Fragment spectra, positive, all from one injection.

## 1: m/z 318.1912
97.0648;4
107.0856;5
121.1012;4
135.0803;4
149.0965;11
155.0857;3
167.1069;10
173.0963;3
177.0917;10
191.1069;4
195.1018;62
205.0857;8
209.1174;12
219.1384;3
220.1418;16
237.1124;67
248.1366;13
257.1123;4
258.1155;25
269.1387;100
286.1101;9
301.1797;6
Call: Likely formula C15H24O6 ([M+NH4]+, ion C15H28NO6+). Elutes at 540 s.
Annotated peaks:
  107.0856 C8H11+
  121.1012 C9H13+
  149.0965 C10H13O+
  167.1069 C10H15O2+
  205.0857 C12H13O3+
  209.1174 C12H17O3+
  237.1124 C13H17O4+ (loss of C2H11NO2)
  269.1387 C14H21O5+ (loss of CH7NO)

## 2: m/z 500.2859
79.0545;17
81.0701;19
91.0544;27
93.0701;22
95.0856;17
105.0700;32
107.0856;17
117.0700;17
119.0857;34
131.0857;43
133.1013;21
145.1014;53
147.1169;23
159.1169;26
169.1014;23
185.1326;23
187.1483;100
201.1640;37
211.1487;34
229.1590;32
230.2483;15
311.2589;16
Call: Likely formula C25H38O9 ([M+NH4]+, ion C25H42NO9+). Elutes at 528 s.
Annotated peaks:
  79.0545 C6H7+
  81.0701 C6H9+
  91.0544 C7H7+
  93.0701 C7H9+
  95.0856 C7H11+
  105.0700 C8H9+
  107.0856 C8H11+
  117.0700 C9H9+
  119.0857 C9H11+
  131.0857 C10H11+
  133.1013 C10H13+
  145.1014 C11H13+
  147.1169 C11H15+
  159.1169 C12H15+
  169.1014 C13H13+
  185.1326 C14H17+
  187.1483 C14H19+
  201.1640 C15H21+
  211.1487 C16H19+
  229.1590 C16H21O+
  230.2483 C14H32NO+
  311.2589 C19H35O3+

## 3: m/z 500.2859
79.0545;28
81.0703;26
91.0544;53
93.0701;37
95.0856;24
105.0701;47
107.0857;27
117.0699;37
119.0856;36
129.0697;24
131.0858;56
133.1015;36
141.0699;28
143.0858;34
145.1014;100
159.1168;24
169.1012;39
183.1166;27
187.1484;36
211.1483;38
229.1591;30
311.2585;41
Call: The ion is C25H42NO9+. Elutes at 507 s.
Annotated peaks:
  79.0545 C6H7+
  81.0703 C6H9+
  91.0544 C7H7+
  93.0701 C7H9+
  95.0856 C7H11+
  105.0701 C8H9+
  107.0857 C8H11+
  117.0699 C9H9+
  119.0856 C9H11+
  129.0697 C10H9+
  131.0858 C10H11+
  133.1015 C10H13+
  141.0699 C11H9+
  143.0858 C11H11+
  145.1014 C11H13+
  159.1168 C12H15+
  169.1012 C13H13+
  183.1166 C14H15+
  187.1484 C14H19+
  211.1483 C16H19+
  229.1591 C16H21O+
  311.2585 C19H35O3+

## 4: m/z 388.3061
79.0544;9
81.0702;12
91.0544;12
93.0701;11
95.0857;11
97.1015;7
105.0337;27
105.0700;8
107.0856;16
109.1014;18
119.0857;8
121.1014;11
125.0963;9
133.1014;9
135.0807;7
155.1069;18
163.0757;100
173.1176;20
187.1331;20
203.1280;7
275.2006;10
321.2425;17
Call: Tentative composition C21H42NO5+. Elutes at 619 s.
Annotated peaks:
  79.0544 C6H7+
  81.0702 C6H9+
  91.0544 C7H7+
  93.0701 C7H9+
  95.0857 C7H11+
  97.1015 C7H13+
  105.0337 C7H5O+
  105.0700 C8H9+
  107.0856 C8H11+
  109.1014 C8H13+
  119.0857 C9H11+
  121.1014 C9H13+
  125.0963 C8H13O+
  133.1014 C10H13+
  135.0807 C9H11O+
  155.1069 C9H15O2+
  163.0757 C10H11O2+
  173.1176 C9H17O3+
  187.1331 C10H19O3+
  203.1280 C10H19O4+
  275.2006 C18H27O2+
  321.2425 C20H33O3+ (loss of CH9NO2)

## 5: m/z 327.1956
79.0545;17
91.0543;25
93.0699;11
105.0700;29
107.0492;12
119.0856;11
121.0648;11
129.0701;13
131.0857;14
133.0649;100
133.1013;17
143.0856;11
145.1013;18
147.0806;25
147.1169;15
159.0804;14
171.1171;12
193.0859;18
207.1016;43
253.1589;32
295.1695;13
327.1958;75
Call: The ion is C21H27O3+. Elutes at 644 s.
Annotated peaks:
  79.0545 C6H7+
  91.0543 C7H7+
  93.0699 C7H9+
  105.0700 C8H9+
  107.0492 C7H7O+
  119.0856 C9H11+
  121.0648 C8H9O+
  129.0701 C10H9+
  131.0857 C10H11+
  133.0649 C9H9O+
  133.1013 C10H13+
  143.0856 C11H11+
  145.1013 C11H13+
  147.0806 C10H11O+
  147.1169 C11H15+
  159.0804 C11H11O+
  171.1171 C13H15+
  193.0859 C11H13O3+
  207.1016 C12H15O3+
  253.1589 C18H21O+ (loss of C3H6O2)
  295.1695 C20H23O2+ (loss of CH4O)
  327.1958 C21H27O3+ precursor

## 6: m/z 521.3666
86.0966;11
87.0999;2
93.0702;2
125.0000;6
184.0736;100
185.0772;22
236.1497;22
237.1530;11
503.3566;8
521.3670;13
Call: Unknown. Elutes at 587 s.

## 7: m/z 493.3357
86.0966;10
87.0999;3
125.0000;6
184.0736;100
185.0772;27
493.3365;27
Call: No confident match or formula. Elutes at 559 s.

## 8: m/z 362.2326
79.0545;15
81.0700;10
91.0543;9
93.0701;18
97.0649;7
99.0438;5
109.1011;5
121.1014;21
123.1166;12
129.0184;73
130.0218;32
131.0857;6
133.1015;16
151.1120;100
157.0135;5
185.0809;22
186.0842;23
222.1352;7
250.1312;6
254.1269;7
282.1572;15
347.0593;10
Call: Likely formula C21H28O4 ([M+NH4]+, ion C21H32NO4+). Elutes at 642 s.
Annotated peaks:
  79.0545 C6H7+
  81.0700 C6H9+
  91.0543 C7H7+
  93.0701 C7H9+
  97.0649 C6H9O+
  99.0438 C5H7O2+
  109.1011 C8H13+
  121.1014 C9H13+
  123.1166 C9H15+
  129.0184 C5H5O4+
  131.0857 C10H11+
  133.1015 C10H13+
  151.1120 C10H15O+
  185.0809 C9H13O4+

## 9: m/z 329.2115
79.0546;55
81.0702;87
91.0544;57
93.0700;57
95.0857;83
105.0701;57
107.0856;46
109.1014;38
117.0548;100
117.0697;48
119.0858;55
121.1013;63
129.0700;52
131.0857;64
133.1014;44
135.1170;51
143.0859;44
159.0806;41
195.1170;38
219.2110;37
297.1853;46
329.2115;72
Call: The ion is C21H29O3+. Elutes at 603 s.
Annotated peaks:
  79.0546 C6H7+
  81.0702 C6H9+
  91.0544 C7H7+
  93.0700 C7H9+
  95.0857 C7H11+
  105.0701 C8H9+
  107.0856 C8H11+
  109.1014 C8H13+
  117.0548 C5H9O3+
  117.0697 C9H9+
  119.0858 C9H11+
  121.1013 C9H13+
  129.0700 C10H9+
  131.0857 C10H11+
  133.1014 C10H13+
  135.1170 C10H15+
  143.0859 C11H11+
  159.0806 C11H11O+
  195.1170 C15H15+
  297.1853 C20H25O2+ (loss of CH4O)
  329.2115 C21H29O3+ precursor

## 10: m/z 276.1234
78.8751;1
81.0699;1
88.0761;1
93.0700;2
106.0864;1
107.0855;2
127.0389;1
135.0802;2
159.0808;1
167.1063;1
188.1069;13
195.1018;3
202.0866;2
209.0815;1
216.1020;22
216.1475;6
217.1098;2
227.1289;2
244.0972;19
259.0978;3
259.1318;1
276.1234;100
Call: The ion is C15H18NO4+. Elutes at 523 s.
Annotated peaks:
  81.0699 C6H9+
  88.0761 C4H10NO+
  93.0700 C7H9+
  106.0864 C4H12NO2+
  107.0855 C8H11+
  127.0389 C6H7O3+
  135.0802 C9H11O+
  159.0808 C11H11O+
  167.1063 C10H15O2+
  188.1069 C12H14NO+ (loss of C3H4O3)
  195.1018 C11H15O3+ (loss of C4H3NO)
  202.0866 C12H12NO2+ (loss of C3H6O2)
  209.0815 C11H13O4+ (loss of C4H5N)
  216.1020 C13H14NO2+ (loss of C2H4O2)
  217.1098 C13H15NO2+•
  244.0972 C14H14NO3+ (loss of CH4O)
  276.1234 C15H18NO4+ precursor

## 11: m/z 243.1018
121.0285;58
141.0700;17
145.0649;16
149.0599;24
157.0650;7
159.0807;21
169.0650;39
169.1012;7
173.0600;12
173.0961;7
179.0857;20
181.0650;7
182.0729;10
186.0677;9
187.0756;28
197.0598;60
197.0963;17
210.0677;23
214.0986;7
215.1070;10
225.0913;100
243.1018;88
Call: The ion is C15H15O3+. Elutes at 600 s.
Annotated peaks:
  121.0285 C7H5O2+
  141.0700 C11H9+
  145.0649 C10H9O+ (loss of C5H6O2)
  149.0599 C9H9O2+ (loss of C6H6O)
  157.0650 C11H9O+ (loss of C4H6O2)
  159.0807 C11H11O+ (loss of C4H4O2)
  169.0650 C12H9O+ (loss of C3H6O2)
  169.1012 C13H13+ (loss of C2H2O3)
  173.0600 C11H9O2+ (loss of C4H6O)
  173.0961 C12H13O+ (loss of C3H2O2)
  179.0857 C14H11+ (loss of CH2O2 + H2O)
  181.0650 C13H9O+ (loss of C2H6O2)
  187.0756 C12H11O2+ (loss of C3H4O)
  197.0598 C13H9O2+ (loss of C2H6O)
  197.0963 C14H13O+ (loss of CH2O2)
  210.0677 C14H10O2+•
  215.1070 C14H15O2+ (loss of CO)
  225.0913 C15H13O2+ (loss of H2O)
  243.1018 C15H15O3+ precursor

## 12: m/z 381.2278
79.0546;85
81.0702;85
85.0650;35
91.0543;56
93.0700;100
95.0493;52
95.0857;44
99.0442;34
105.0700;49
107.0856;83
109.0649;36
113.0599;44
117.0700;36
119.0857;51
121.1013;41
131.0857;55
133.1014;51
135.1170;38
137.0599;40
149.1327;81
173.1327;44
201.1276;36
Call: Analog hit: a known compound | CC1C2=CC(=O)OC2(O)CC2C1C(O)CC1C(C)(CO)CCCC21C | [M+H]+ | delta +30.0106 | +CH2O. Ion C21H33O6+, neutral C21H32O6. The scaffold is a hypothesis. Elutes at 578 s.
Annotated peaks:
  79.0546 C6H7+
  81.0702 C6H9+
  85.0650 C5H9O+
  91.0543 C7H7+
  93.0700 C7H9+
  95.0493 C6H7O+
  95.0857 C7H11+
  105.0700 C8H9+
  107.0856 C8H11+
  109.0649 C7H9O+
  117.0700 C9H9+
  119.0857 C9H11+
  121.1013 C9H13+
  131.0857 C10H11+
  133.1014 C10H13+
  135.1170 C10H15+
  137.0599 C8H9O2+
  173.1327 C13H17+
  201.1276 C14H17O+

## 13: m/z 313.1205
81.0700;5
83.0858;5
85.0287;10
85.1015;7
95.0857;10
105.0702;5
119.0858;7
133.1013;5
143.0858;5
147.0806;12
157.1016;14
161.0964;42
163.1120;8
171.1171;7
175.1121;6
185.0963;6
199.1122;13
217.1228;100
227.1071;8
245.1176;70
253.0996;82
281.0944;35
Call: Likely formula C16H21ClO4 ([M+H]+, ion C16H22ClO4+). Elutes at 532 s.
Annotated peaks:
  81.0700 C6H9+
  83.0858 C6H11+
  85.0287 C4H5O2+
  85.1015 C6H13+
  95.0857 C7H11+
  105.0702 C8H9+
  119.0858 C9H11+
  133.1013 C10H13+
  143.0858 C11H11+
  147.0806 C10H11O+
  157.1016 C12H13+
  161.0964 C11H13O+
  163.1120 C11H15O+
  171.1171 C13H15+
  175.1121 C12H15O+
  185.0963 C13H13O+
  199.1122 C14H15O+
  217.1228 C14H17O2+ (loss of C2H5ClO2)
  227.1071 C15H15O2+ (loss of CH7ClO2)
  245.1176 C15H17O3+ (loss of CH5ClO)
  253.0996 C14H18ClO2+ (loss of C2H4O2)
  281.0944 C15H18ClO3+ (loss of CH4O)

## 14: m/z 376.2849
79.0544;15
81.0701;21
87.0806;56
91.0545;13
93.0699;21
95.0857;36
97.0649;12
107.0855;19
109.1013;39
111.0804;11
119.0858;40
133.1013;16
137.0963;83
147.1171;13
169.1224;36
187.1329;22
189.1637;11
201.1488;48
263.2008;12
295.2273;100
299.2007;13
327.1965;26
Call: The ion is C23H38NO3+. Elutes at 637 s.
Annotated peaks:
  79.0544 C6H7+
  81.0701 C6H9+
  87.0806 C5H11O+
  91.0545 C7H7+
  93.0699 C7H9+
  95.0857 C7H11+
  97.0649 C6H9O+
  107.0855 C8H11+
  109.1013 C8H13+
  111.0804 C7H11O+
  119.0858 C9H11+
  133.1013 C10H13+
  137.0963 C9H13O+
  147.1171 C11H15+
  169.1224 C10H17O2+
  187.1329 C10H19O3+
  189.1637 C14H21+
  201.1488 C11H21O3+
  263.2008 C17H27O2+
  295.2273 C18H31O3+ (loss of C5H7N)
  299.2007 C20H27O2+ (loss of C3H11NO)

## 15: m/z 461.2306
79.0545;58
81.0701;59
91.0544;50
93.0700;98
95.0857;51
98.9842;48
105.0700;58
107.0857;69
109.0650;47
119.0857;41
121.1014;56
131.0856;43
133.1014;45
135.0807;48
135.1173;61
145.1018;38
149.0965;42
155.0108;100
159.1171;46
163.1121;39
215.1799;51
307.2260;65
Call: The ion is C22H38O8P+. Another ion of the same compound would help confirm this. Elutes at 565 s.
Annotated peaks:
  79.0545 C6H7+
  81.0701 C6H9+
  91.0544 C7H7+
  93.0700 C7H9+
  95.0857 C7H11+
  98.9842 H4O4P+
  105.0700 C8H9+
  107.0857 C8H11+
  109.0650 C7H9O+
  119.0857 C9H11+
  121.1014 C9H13+
  131.0856 C10H11+
  133.1014 C10H13+
  135.0807 C9H11O+
  135.1173 C10H15+
  145.1018 C11H13+
  149.0965 C10H13O+
  155.0108 C3H8O5P+
  159.1171 C12H15+
  163.1121 C11H15O+
  215.1799 C16H23+

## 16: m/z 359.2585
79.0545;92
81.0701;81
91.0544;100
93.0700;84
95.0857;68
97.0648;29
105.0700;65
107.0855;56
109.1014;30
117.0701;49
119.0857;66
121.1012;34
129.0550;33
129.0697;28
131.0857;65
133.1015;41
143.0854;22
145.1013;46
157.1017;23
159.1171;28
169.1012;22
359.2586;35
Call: The ion is C23H35O3+. Elutes at 611 s.
Annotated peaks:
  79.0545 C6H7+
  81.0701 C6H9+
  91.0544 C7H7+
  93.0700 C7H9+
  95.0857 C7H11+
  97.0648 C6H9O+
  105.0700 C8H9+
  107.0855 C8H11+
  109.1014 C8H13+
  117.0701 C9H9+
  119.0857 C9H11+
  121.1012 C9H13+
  129.0550 C6H9O3+
  129.0697 C10H9+
  131.0857 C10H11+
  133.1015 C10H13+
  143.0854 C11H11+
  145.1013 C11H13+
  157.1017 C12H13+
  159.1171 C12H15+
  169.1012 C13H13+
  359.2586 C23H35O3+ precursor

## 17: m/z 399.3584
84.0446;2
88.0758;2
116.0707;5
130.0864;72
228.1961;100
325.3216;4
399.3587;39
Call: Likely formula C23H46N2O3 ([M+H]+, ion C23H47N2O3+). Likely class: Carboxylic acids and derivatives. Elutes at 578 s.
Annotated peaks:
  116.0707 C5H10NO2+
  130.0864 C6H12NO2+
  228.1961 C13H26NO2+
  325.3216 C20H41N2O+ (loss of C3H6O2)
  399.3587 C23H47N2O3+ precursor

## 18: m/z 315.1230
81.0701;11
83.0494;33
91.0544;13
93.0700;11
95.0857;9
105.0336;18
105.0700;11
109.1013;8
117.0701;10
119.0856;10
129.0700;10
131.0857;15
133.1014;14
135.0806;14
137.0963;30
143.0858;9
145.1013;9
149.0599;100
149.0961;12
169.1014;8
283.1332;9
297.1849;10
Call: Tentative composition C18H19O5+. Elutes at 591 s.
Annotated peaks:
  81.0701 C6H9+
  83.0494 C5H7O+
  91.0544 C7H7+
  93.0700 C7H9+
  95.0857 C7H11+
  105.0336 C7H5O+
  105.0700 C8H9+
  109.1013 C8H13+
  117.0701 C9H9+
  119.0856 C9H11+
  129.0700 C10H9+
  131.0857 C10H11+
  133.1014 C10H13+
  135.0806 C9H11O+
  137.0963 C9H13O+
  143.0858 C11H11+
  145.1013 C11H13+
  149.0599 C9H9O2+
  149.0961 C10H13O+
  169.1014 C13H13+

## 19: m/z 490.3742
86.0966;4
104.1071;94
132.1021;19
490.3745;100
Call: The ion is C26H52NO7+. Elutes at 599 s.
Annotated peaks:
  104.1071 C5H14NO+
  132.1021 C6H14NO2+
  490.3745 C26H52NO7+ precursor

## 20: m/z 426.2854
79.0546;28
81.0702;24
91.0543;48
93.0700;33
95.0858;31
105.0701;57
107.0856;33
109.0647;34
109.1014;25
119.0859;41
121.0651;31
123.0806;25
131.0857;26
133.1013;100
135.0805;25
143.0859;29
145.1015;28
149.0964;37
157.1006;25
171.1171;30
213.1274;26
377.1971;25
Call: Likely formula C23H36O6 ([M+NH4]+, ion C23H40NO6+). Elutes at 582 s.
Annotated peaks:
  79.0546 C6H7+
  81.0702 C6H9+
  91.0543 C7H7+
  93.0700 C7H9+
  95.0858 C7H11+
  105.0701 C8H9+
  107.0856 C8H11+
  109.0647 C7H9O+
  109.1014 C8H13+
  119.0859 C9H11+
  121.0651 C8H9O+
  123.0806 C8H11O+
  131.0857 C10H11+
  133.1013 C10H13+
  135.0805 C9H11O+
  143.0859 C11H11+
  145.1015 C11H13+
  149.0964 C10H13O+
  157.1006 C12H13+
  171.1171 C13H15+
  213.1274 C15H17O+

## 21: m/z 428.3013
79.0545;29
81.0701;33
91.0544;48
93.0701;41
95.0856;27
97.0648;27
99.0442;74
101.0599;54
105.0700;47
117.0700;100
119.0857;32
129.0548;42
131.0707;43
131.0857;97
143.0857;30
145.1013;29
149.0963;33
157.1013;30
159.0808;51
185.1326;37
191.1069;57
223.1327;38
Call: Likely formula C23H38O6 ([M+NH4]+, ion C23H42NO6+). Elutes at 580 s.
Annotated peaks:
  79.0545 C6H7+
  81.0701 C6H9+
  91.0544 C7H7+
  93.0701 C7H9+
  95.0856 C7H11+
  97.0648 C6H9O+
  99.0442 C5H7O2+
  101.0599 C5H9O2+
  105.0700 C8H9+
  117.0700 C9H9+
  119.0857 C9H11+
  129.0548 C6H9O3+
  131.0707 C6H11O3+
  131.0857 C10H11+
  143.0857 C11H11+
  145.1013 C11H13+
  149.0963 C10H13O+
  157.1013 C12H13+
  159.0808 C11H11O+
  185.1326 C14H17+
  191.1069 C12H15O2+
  223.1327 C13H19O3+

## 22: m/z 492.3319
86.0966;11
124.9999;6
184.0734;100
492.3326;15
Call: No confident match or formula. Elutes at 558 s.

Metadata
Source given for the study: Ocean Environmental Samples
Mass spectrometer: Q Exactive
Study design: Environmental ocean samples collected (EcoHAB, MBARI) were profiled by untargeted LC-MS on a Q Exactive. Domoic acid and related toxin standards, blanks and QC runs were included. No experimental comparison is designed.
Method: Q Exactive
Dataset: 220420 EcoHABMBARI0421 EnvMetabOrbi
MassIVE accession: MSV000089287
